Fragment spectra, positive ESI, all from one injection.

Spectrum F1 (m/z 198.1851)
71.086 Th, 2; 72.045 Th, 10 C3H6NO+; 81.070 Th, 1; 83.086 Th, 66 C6H11+; 86.097 Th, 1; 97.102 Th, 24 C7H13+; 100.076 Th, 2; 100.113 Th, 3; 114.128 Th, 2; 128.107 Th, 1; 142.123 Th, 2; 156.175 Th, 100 C10H22N+ (C2H2O lost); 198.185 Th, 38 C12H24NO+ precursor
Interpretation: Ion C12H24NO+, likely [M+H]+ of C12H23NO; structure open. Elutes at 561 s.

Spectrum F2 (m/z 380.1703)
79.055 Th, 13 C6H7+; 81.034 Th, 12 C5H5O+; 81.071 Th, 12 C6H9+; 88.040 Th, 93 C3H6NO2+; 91.055 Th, 11 C7H7+; 93.070 Th, 22 C7H9+; 95.086 Th, 42 C7H11+; 105.070 Th, 14 C8H9+; 110.097 Th, 11 C7H12N+; 123.081 Th, 24 C8H11O+; 135.081 Th, 9 C9H11O+; 138.019 Th, 19 C6H4NO3+; 138.092 Th, 34 C8H12NO+; 156.029 Th, 12 C6H6NO4+; 156.102 Th, 22 C8H14NO2+; 163.075 Th, 12 C10H11O2+; 174.113 Th, 21 C8H16NO3+; 181.086 Th, 13 C10H13O3+; 200.092 Th, 26 C9H14NO4+; 202.107 Th, 100 C9H16NO4+; 220.135 Th, 11 C13H18NO2+; 232.097 Th, 19 C13H14NO3+; 238.145 Th, 11; 242.102 Th, 21; 312.108 Th, 10 C14H18NO7+ (C5H8 lost); 318.170 Th, 13; 326.124 Th, 15 C15H20NO7+ (C4H6 lost); 364.175 Th, 39
Interpretation: The ion is C19H26NO7+. Elutes at 713 s.

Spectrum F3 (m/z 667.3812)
161.057 Th, 1; 205.120 Th, 2; 249.109 Th, 1; 259.131 Th, 10 C14H20NaO3+; 273.146 Th, 2; 339.194 Th, 2; 369.206 Th, 1; 371.219 Th, 4 C21H32NaO4+; 409.236 Th, 1; 441.262 Th, 2; 453.222 Th, 1; 471.130 Th, 1; 485.251 Th, 100 C26H38NaO7+; 596.334 Th, 1; 597.341 Th, 7 C33H50NaO8+ (C4H6O lost); 667.380 Th, 77 C37H56NaO9+ precursor
Interpretation: Ion C37H56NaO9+, likely [M+Na]+ of C37H56O9; structure open. Elutes at 732 s.

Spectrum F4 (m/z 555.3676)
79.055 Th, 9 C6H7+; 81.071 Th, 11 C6H9+; 91.055 Th, 13 C7H7+; 93.070 Th, 14 C7H9+; 95.086 Th, 24 C7H11+; 105.070 Th, 18 C8H9+; 107.086 Th, 64 C8H11+; 109.065 Th, 22 C7H9O+; 109.102 Th, 26 C8H13+; 119.086 Th, 16 C9H11+; 121.101 Th, 17 C9H13+; 123.081 Th, 12 C8H11O+; 125.096 Th, 8 C8H13O+; 133.101 Th, 13 C10H13+; 135.081 Th, 100 C9H11O+; 137.096 Th, 15 C9H13O+; 145.101 Th, 11 C11H13+; 147.117 Th, 12 C11H15+; 157.101 Th, 11 C12H13+; 159.117 Th, 13 C12H15+; 161.096 Th, 8 C11H13O+; 171.117 Th, 8 C13H15+; 173.133 Th, 9 C13H17+; 175.112 Th, 9 C12H15O+; 211.130 Th, 7; 225.164 Th, 9; 271.169 Th, 16; 537.359 Th, 7
Interpretation: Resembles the [M+H-H2O]+ spectrum of Alisol F 24-acetate (CC(=O)OC(C1CC(C)C2=C3CC(O)C4C5(C)CCC(=O)C(C)(C)C5CCC4(C)C3(C)CC2O1)C(C)(C)O, m/z 513.3575); the precursor differs by +C2H2O. Ion formula C34H51O6+. The formula is firmer than the structure. Elutes at 665 s.

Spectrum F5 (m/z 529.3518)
79.055 Th, 8 C6H7+; 81.070 Th, 19 C6H9+; 83.086 Th, 8 C6H11+; 91.055 Th, 9 C7H7+; 93.070 Th, 13 C7H9+; 95.086 Th, 18 C7H11+; 97.101 Th, 6 C7H13+; 105.070 Th, 11 C8H9+; 107.086 Th, 35 C8H11+; 109.065 Th, 24 C7H9O+; 109.102 Th, 9 C8H13+; 111.081 Th, 16 C7H11O+; 119.086 Th, 12 C9H11+; 121.101 Th, 31 C9H13+; 125.096 Th, 20 C8H13O+; 133.101 Th, 8 C10H13+; 135.080 Th, 35 C9H11O+; 139.112 Th, 62 C9H15O+; 147.117 Th, 7 C11H15+; 149.096 Th, 8 C10H13O+; 159.117 Th, 7 C12H15+; 167.107 Th, 18 C10H15O2+; 173.133 Th, 6 C13H17+; 185.117 Th, 100 C10H17O3+; 193.123 Th, 10 C12H17O2+; 401.268 Th, 8; 511.342 Th, 12 C32H47O5+ (H2O lost); 529.347 Th, 7
Interpretation: The ion is C32H49O6+. Elutes at 653 s.

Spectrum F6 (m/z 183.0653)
71.013 Th, 8 C3H3O2+; 79.055 Th, 4; 81.070 Th, 9 C6H9+; 83.013 Th, 33 C4H3O2+; 83.050 Th, 49 C5H7O+; 85.065 Th, 2; 91.055 Th, 1; 95.050 Th, 2; 95.086 Th, 1; 99.044 Th, 2; 109.065 Th, 12 C7H9O+ (C2H2O3 lost); 111.044 Th, 29 C6H7O2+ (C3H4O2 lost); 113.060 Th, 2; 123.081 Th, 2; 125.060 Th, 2; 126.068 Th, 11; 127.039 Th, 10 C6H7O3+ (C3H4O lost); 127.075 Th, 5 C7H11O2+ (C2O2 lost); 137.060 Th, 31 C8H9O2+ (CH2O2 lost); 139.039 Th, 24 C7H7O3+ (C2H4O lost); 145.050 Th, 2; 154.062 Th, 16 C8H10O3+•; 155.070 Th, 100 C8H11O3+ (CO lost); 183.065 Th, 97 C9H11O4+ precursor
Interpretation: Ion C9H11O4+, likely [M+H]+ of C9H10O4; structure open. Elutes at 551 s.

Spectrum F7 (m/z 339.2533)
71.050 Th, 20 C4H7O+; 79.055 Th, 20 C6H7+; 81.071 Th, 60 C6H9+; 93.070 Th, 50 C7H9+; 95.086 Th, 42 C7H11+; 97.065 Th, 27 C6H9O+; 105.070 Th, 32 C8H9+; 107.086 Th, 48 C8H11+; 109.102 Th, 47 C8H13+; 119.086 Th, 33 C9H11+; 121.101 Th, 100 C9H13+; 123.042 Th, 19; 123.081 Th, 19 C8H11O+; 123.117 Th, 21 C9H15+; 125.096 Th, 21 C8H13O+; 127.112 Th, 44 C8H15O+; 133.101 Th, 63 C10H13+; 135.117 Th, 24 C10H15+; 137.058 Th, 23; 145.101 Th, 24 C11H13+; 147.117 Th, 27 C11H15+; 149.133 Th, 37 C11H17+; 151.112 Th, 50 C10H15O+; 199.148 Th, 19; 209.079 Th, 73; 249.123 Th, 30; 273.221 Th, 25; 303.232 Th, 28
Interpretation: Ion C20H35O4+, likely [M+H]+ of C20H34O4; structure open. Elutes at 595 s.

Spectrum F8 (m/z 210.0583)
73.011 Th, 29 C3H5S+; 91.022 Th, 18 C3H7OS+; 120.045 Th, 28 C7H6NO+ (C3H6OS lost); 121.029 Th, 1 C7H5O2+ (C3H7NS lost); 137.006 Th, 1 C7H5OS+ (C3H7NO lost); 146.060 Th, 1 C9H8NO+ (CH4OS lost); 152.116 Th, 1; 178.032 Th, 1 C9H8NOS+ (CH4O lost); 210.058 Th, 100 C10H12NO2S+ precursor
Interpretation: Aerugine, C10H11NO2S, [M+H]+, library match (level 2). SMILES OCC1CSC(c2ccccc2O)=N1 Stereochemistry is not determined. Belongs to Phenols. Elutes at 589 s.

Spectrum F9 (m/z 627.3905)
79.055 Th, 23 C6H7+; 81.070 Th, 28 C6H9+; 83.050 Th, 44 C5H7O+; 91.055 Th, 29 C7H7+; 93.070 Th, 37 C7H9+; 95.050 Th, 21 C6H7O+; 95.086 Th, 34 C7H11+; 105.070 Th, 38 C8H9+; 107.086 Th, 100 C8H11+; 109.065 Th, 40 C7H9O+; 109.102 Th, 28 C8H13+; 119.086 Th, 23 C9H11+; 121.102 Th, 26 C9H13+; 123.081 Th, 47 C8H11O+; 131.086 Th, 17 C10H11+; 133.102 Th, 43 C10H13+; 135.081 Th, 100 C9H11O+; 135.117 Th, 22 C10H15+; 137.096 Th, 18 C9H13O+; 145.101 Th, 24 C11H13+; 151.112 Th, 20 C10H15O+; 161.096 Th, 22 C11H13O+; 163.112 Th, 17 C11H15O+; 171.117 Th, 18 C13H15+; 173.133 Th, 23 C13H17+; 191.143 Th, 18 C13H19O+; 387.178 Th, 18; 445.220 Th, 17
Interpretation: Formula only (level 4): C37H54O8, [M+H]+. Elutes at 662 s.

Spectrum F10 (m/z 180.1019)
72.938 Th, 2; 79.055 Th, 2 C6H7+; 80.050 Th, 4 C5H6N+; 93.070 Th, 4 C7H9+ (C3H5NO2 lost); 97.992 Th, 4; 101.060 Th, 9 C5H9O2+ (C5H5N lost); 108.045 Th, 3 C6H6NO+ (C4H8O lost); 108.081 Th, 2 C7H10N+ (C3H4O2 lost); 113.964 Th, 6; 116.002 Th, 7; 116.972 Th, 4; 120.045 Th, 9 C7H6NO+ (C3H8O lost); 120.081 Th, 16 C8H10N+ (C2H4O2 lost); 121.065 Th, 10 C8H9O+ (C2H5NO lost); 122.060 Th, 7 C7H8NO+ (C3H6O lost); 124.040 Th, 3 C6H6NO2+ (C4H8 lost); 131.974 Th, 4; 134.012 Th, 3; 134.096 Th, 8 C9H12N+ (CH2O2 lost); 137.047 Th, 31 C7H7NO2+•; 137.083 Th, 3; 150.055 Th, 3 C8H8NO2+ (C2H6 lost); 152.071 Th, 52 C8H10NO2+ (C2H4 lost); 152.106 Th, 5; 162.091 Th, 2 C10H12NO+ (H2O lost); 165.079 Th, 20 C9H11NO2+•; 175.028 Th, 3; 180.102 Th, 100 C10H14NO2+ precursor
Interpretation: Ion C10H14NO2+, likely [M+H]+ of C10H13NO2; structure open. Elutes at 633 s.
Candidates for C10H13NO2 [M+H]+, with the chance of each: Risocaine, CCCOC(=O)c1ccc(N)cc1: 0.12; other: 0.88

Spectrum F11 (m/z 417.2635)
79.055 Th, 36 C6H7+; 81.070 Th, 65 C6H9+; 83.050 Th, 20 C5H7O+; 91.055 Th, 24 C7H7+; 93.071 Th, 30 C7H9+; 95.050 Th, 21 C6H7O+; 95.086 Th, 44 C7H11+; 96.090 Th, 19; 105.070 Th, 100 C8H9+; 107.086 Th, 42 C8H11+; 109.065 Th, 81 C7H9O+; 109.102 Th, 26 C8H13+; 110.068 Th, 31; 111.081 Th, 28 C7H11O+; 113.060 Th, 21 C6H9O2+; 119.050 Th, 26 C8H7O+; 119.086 Th, 39 C9H11+; 121.065 Th, 31 C8H9O+; 123.081 Th, 22 C8H11O+; 129.055 Th, 18 C6H9O3+; 135.081 Th, 44 C9H11O+; 136.085 Th, 19; 143.086 Th, 23 C11H11+; 147.066 Th, 35 C6H11O4+; 147.118 Th, 16 C11H15+; 199.112 Th, 25 C14H15O+; 318.179 Th, 18; 400.255 Th, 27
Interpretation: The ion is C25H37O5+. Elutes at 607 s.

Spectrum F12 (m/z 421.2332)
98.985 Th, 1; 105.070 Th, 1; 109.102 Th, 1; 120.966 Th, 1; 141.089 Th, 1 C6H14NaO2+; 146.982 Th, 19 C2H5NaO4P+; 155.010 Th, 1; 177.088 Th, 1; 183.042 Th, 1; 203.045 Th, 4 C6H13NaO4P+; 221.055 Th, 7 C6H15NaO5P+; 321.144 Th, 19 C12H27NaO6P+; 421.231 Th, 100 C18H39NaO7P+ precursor
Interpretation: [M+Na]+ of Tri(butoxyethyl)phosphate (C18H39O7P); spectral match. CCCCOCCOP(=O)(OCCOCCCC)OCCOCCCC A positional isomer or stereoisomer could give the same spectrum. Class: Organic phosphoric acids and derivatives. Elutes at 741 s.

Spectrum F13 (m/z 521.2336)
72.081 Th, 36 C4H10N+; 81.034 Th, 5 C5H5O+; 83.050 Th, 10 C5H7O+; 84.081 Th, 5 C5H10N+; 100.076 Th, 100 C5H10NO+; 111.044 Th, 42 C6H7O2+; 128.071 Th, 17 C6H10NO2+; 129.055 Th, 3; 146.081 Th, 2; 153.055 Th, 16 C8H9O3+; 171.065 Th, 2; 189.076 Th, 4; 207.087 Th, 1; 231.086 Th, 5 C10H15O6+; 249.098 Th, 1; 256.117 Th, 1; 274.128 Th, 1; 316.139 Th, 10 C14H22NO7+; 334.149 Th, 2; 358.150 Th, 13 C16H24NO8+; 376.159 Th, 1; 433.218 Th, 2; 443.202 Th, 8 C20H31N2O9+ (C2H6O3 lost); 461.215 Th, 2; 475.229 Th, 3
Interpretation: Ion C22H37N2O12+, likely [M+H]+ of C22H36N2O12; structure open. Class: Carboxylic acids and derivatives. Elutes at 537 s.

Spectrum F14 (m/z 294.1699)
72.081 Th, 13 C4H10N+; 79.055 Th, 4 C6H7+; 81.070 Th, 2 C6H9+; 83.050 Th, 4 C5H7O+; 91.055 Th, 11 C7H7+; 93.070 Th, 7 C7H9+; 95.050 Th, 2 C6H7O+; 105.070 Th, 48 C8H9+; 107.050 Th, 2 C7H7O+; 107.086 Th, 9 C8H11+; 118.086 Th, 2 C5H12NO2+; 120.081 Th, 1; 121.065 Th, 2 C8H9O+; 121.101 Th, 6 C9H13+; 129.070 Th, 1 C10H9+; 131.086 Th, 53 C10H11+; 133.101 Th, 9 C10H13+; 149.096 Th, 83 C10H13O+; 159.080 Th, 2 C11H11O+; 177.091 Th, 100 C11H13O2+; 208.068 Th, 1; 234.084 Th, 2; 248.164 Th, 5 C15H22NO2+ (CH2O2 lost); 276.159 Th, 1; 294.171 Th, 6 C16H24NO4+ precursor
Interpretation: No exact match. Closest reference: C-7-methyl substituted CFA-Ile, CCC(C)C(NC(=O)C1=CC(C)CC2C(=O)CCC12)C(=O)O ([M+H]+ 308.1856), shifted by -14.0157 (-CH2). That gives C16H23NO4 ([M+H]+). Likely change: one CH2 fewer (demethylated form or lower homolog). Elutes at 595 s.

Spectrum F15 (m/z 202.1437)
71.050 Th, 3; 72.081 Th, 5 C4H10N+; 86.097 Th, 100 C5H12N+; 118.087 Th, 3; 128.107 Th, 2; 132.102 Th, 19 C6H14NO2+ (C4H6O lost); 142.123 Th, 7 C8H16NO+ (C2H4O2 lost); 146.118 Th, 10 C7H16NO2+ (C3H4O lost); 156.138 Th, 4 C9H18NO+ (CH2O2 lost); 160.076 Th, 4; 184.006 Th, 1; 184.133 Th, 2
Interpretation: Ion C10H20NO3+, likely [M+H]+ of C10H19NO3; structure open. Class: Carboxylic acids and derivatives. Elutes at 574 s.

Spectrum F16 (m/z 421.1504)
104.050 Th, 2; 107.049 Th, 2; 112.063 Th, 4; 113.071 Th, 2; 125.071 Th, 2; 130.065 Th, 11 C9H8N+; 131.049 Th, 1; 148.076 Th, 3; 150.091 Th, 15 C9H12NO+; 160.076 Th, 15 C10H10NO+; 175.050 Th, 5 C9H7N2O2+; 176.071 Th, 9 C10H10NO2+; 188.071 Th, 40 C11H10NO2+; 191.118 Th, 11 C11H15N2O+; 204.089 Th, 3; 217.097 Th, 4 C12H13N2O2+; 218.106 Th, 1; 219.113 Th, 59 C12H15N2O2+; 245.092 Th, 3; 246.100 Th, 3; 247.108 Th, 100 C13H15N2O3+; 421.150 Th, 14 C22H21N4O5+ precursor
Interpretation: Ion C22H21N4O5+, likely [M+H]+ of C22H20N4O5; structure open. Class: Carboxylic acids and derivatives. Elutes at 569 s.
Candidates, with the chance of each: CN1C(=O)C(Cc2c[nH]c3cccc([N+](=O)[O-])c23)N(C)C(=O)C1=Cc1cccc(O)c1 as [M+H]+ (in silico): 0.19; Thaxtomin A, CN1C(=O)C(O)(Cc2cccc(O)c2)N(C)C(=O)C1Cc1c[nH]c2cccc([N+](=O)[O-])c12 as [M+H-H2O]+: 0.06; other: 0.75

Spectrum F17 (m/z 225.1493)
80.050 Th, 37; 81.071 Th, 65 C6H9+; 83.086 Th, 41 C6H11+; 85.065 Th, 39 C5H9O+; 93.070 Th, 41 C7H9+; 95.086 Th, 80 C7H11+; 97.065 Th, 41 C6H9O+; 99.045 Th, 100 C5H7O2+; 105.070 Th, 44 C8H9+; 107.086 Th, 45 C8H11+; 109.065 Th, 41 C7H9O+; 109.102 Th, 35 C8H13+; 111.081 Th, 35 C7H11O+; 113.060 Th, 29 C6H9O2+; 119.086 Th, 67 C9H11+; 121.102 Th, 68 C9H13+; 123.081 Th, 42 C8H11O+; 133.101 Th, 46 C10H13+ (C3H8O3 lost); 136.112 Th, 97; 137.096 Th, 25 C9H13O+ (C4H8O2 lost); 147.117 Th, 48 C11H15+ (C2H6O3 lost); 161.133 Th, 80 C12H17+ (CH2O2 + H2O lost); 165.127 Th, 45 C11H17O+ (C2H4O2 lost); 179.143 Th, 32 C12H19O+ (CH2O2 lost); 182.118 Th, 99; 184.170 Th, 29; 207.137 Th, 37; 225.148 Th, 76 C13H21O3+ precursor
Interpretation: The ion is C13H21O3+. Elutes at 586 s.

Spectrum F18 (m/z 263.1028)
70.066 Th, 1; 94.066 Th, 1; 105.070 Th, 2; 115.087 Th, 2; 119.050 Th, 1; 124.040 Th, 1; 130.065 Th, 27 C9H8N+; 132.045 Th, 7 C8H6NO+; 157.076 Th, 100 C10H9N2+; 158.060 Th, 32 C10H8NO+; 175.087 Th, 62 C10H11N2O+ (C3H4O3 lost); 185.071 Th, 1; 199.087 Th, 3; 203.082 Th, 22 C11H11N2O2+ (C2H4O2 lost); 204.066 Th, 1; 217.098 Th, 7 C12H13N2O2+ (CH2O2 lost); 221.092 Th, 23 C11H13N2O3+ (C2H2O lost); 245.093 Th, 10 C13H13N2O3+ (H2O lost); 263.103 Th, 2 C13H15N2O4+ precursor
Interpretation: Ion C13H15N2O4+, likely [M+H]+ of C13H14N2O4; structure open. Class: Indoles and derivatives. Elutes at 525 s.
Candidates for C13H14N2O4 [M+H]+, with the chance of each: CC(=O)N1C(C(=O)O)CC2(O)c3ccccc3NC12: 0.40; 2-acetamido-3-(2-oxo-1,3-dihydroindol-3-yl)propanoic acid, CC(=O)NC(CC1C(=O)Nc2ccccc21)C(=O)O: 0.16; other: 0.44

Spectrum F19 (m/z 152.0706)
79.055 Th, 3; 81.070 Th, 3; 82.066 Th, 3; 83.050 Th, 3; 88.005 Th, 12; 92.050 Th, 11 C6H6N+ (C2H4O2 lost); 93.058 Th, 4; 93.070 Th, 2; 95.050 Th, 2; 96.045 Th, 2; 96.089 Th, 2; 97.010 Th, 8; 106.066 Th, 4 C7H8N+ (CH2O2 lost); 107.049 Th, 3; 107.086 Th, 2; 108.045 Th, 3; 108.081 Th, 3; 109.102 Th, 2; 110.060 Th, 11 C6H8NO+ (C2H2O lost); 110.105 Th, 2; 111.081 Th, 5; 115.964 Th, 3; 120.045 Th, 15 C7H6NO+ (CH4O lost); 124.040 Th, 6 C6H6NO2+ (C2H4 lost); 124.076 Th, 6 C7H10NO+ (CO lost); 134.060 Th, 8 C8H8NO+ (H2O lost); 137.047 Th, 83 C7H7NO2+•; 152.071 Th, 100 C8H10NO2+ precursor
Interpretation: The ion is C8H10NO2+. Elutes at 540 s.

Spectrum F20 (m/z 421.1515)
101.071 Th, 3; 104.050 Th, 4; 112.063 Th, 4; 113.071 Th, 18 C5H9N2O+; 119.049 Th, 2; 125.071 Th, 10 C6H9N2O+; 130.065 Th, 10 C9H8N+; 145.028 Th, 7 C9H5O2+; 148.076 Th, 8 C9H10NO+; 150.091 Th, 5 C9H12NO+; 158.059 Th, 2; 159.055 Th, 8 C9H7N2O+; 160.076 Th, 23 C10H10NO+; 174.091 Th, 3; 175.050 Th, 6 C9H7N2O2+; 176.071 Th, 19 C10H10NO2+; 186.079 Th, 2; 188.071 Th, 15 C11H10NO2+; 191.118 Th, 4 C11H15N2O+; 201.102 Th, 22 C12H13N2O+; 216.065 Th, 6 C12H10NO3+; 218.091 Th, 7; 219.113 Th, 37 C12H15N2O2+; 245.092 Th, 4 C13H13N2O3+; 247.108 Th, 100 C13H15N2O3+; 261.073 Th, 2; 362.114 Th, 20 C20H16N3O4+ (C2H5NO lost); 390.108 Th, 10
Interpretation: The ion is C22H21N4O5+. Class: Carboxylic acids and derivatives. Elutes at 577 s.

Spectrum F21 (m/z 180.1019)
70.066 Th, 5 C4H8N+; 79.055 Th, 5 C6H7+; 81.070 Th, 100 C6H9+ (C4H5NO2 lost); 83.086 Th, 3; 84.081 Th, 6 C5H10N+ (C5H4O2 lost); 86.061 Th, 2; 91.055 Th, 1; 93.070 Th, 2; 95.086 Th, 79 C7H11+ (C3H3NO2 lost); 98.060 Th, 7 C5H8NO+ (C5H6O lost); 98.097 Th, 2; 109.102 Th, 2; 112.076 Th, 10 C6H10NO+ (C4H4O lost); 122.060 Th, 1; 123.044 Th, 1; 126.091 Th, 15 C7H12NO+ (C3H2O lost); 136.075 Th, 4; 136.112 Th, 3; 137.132 Th, 52; 139.076 Th, 4 C8H11O2+ (C2H3N lost); 140.079 Th, 12; 140.106 Th, 2; 154.142 Th, 3; 154.158 Th, 2; 159.007 Th, 2; 164.070 Th, 2; 164.107 Th, 2; 164.143 Th, 2
Interpretation: The ion is C10H14NO2+. Elutes at 510 s.

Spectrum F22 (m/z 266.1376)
91.055 Th, 1 C7H7+; 103.055 Th, 2; 105.070 Th, 4 C8H9+; 118.065 Th, 3 C8H8N+; 119.073 Th, 11 C8H9N+•; 120.081 Th, 11 C8H10N+; 121.065 Th, 6 C8H9O+; 129.070 Th, 3 C10H9+; 131.049 Th, 1; 135.080 Th, 5 C9H11O+; 136.076 Th, 2; 146.096 Th, 61 C10H12N+; 178.123 Th, 1 C11H16NO+ (C3H4O3 lost); 182.081 Th, 1; 206.118 Th, 100 C12H16NO2+ (C2H4O2 lost); 266.138 Th, 14 C14H20NO4+ precursor
Interpretation: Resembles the [M+H]+ spectrum of a known compound (CC(Cc1ccccc1)NC(CC(=O)O)C(=O)O, m/z 252.1230); the precursor differs by +CH2. Likely C14H19NO4, observed as [M+H]+. Suggests one more CH2 (methylated form or homolog). Elutes at 563 s.

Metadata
Species named by the depositors: Streptomyces
Mass spectrometer: Q Exactive
Extract: methanol
Dataset: Comparative genomics metabolomics analysis of Streptomyces species
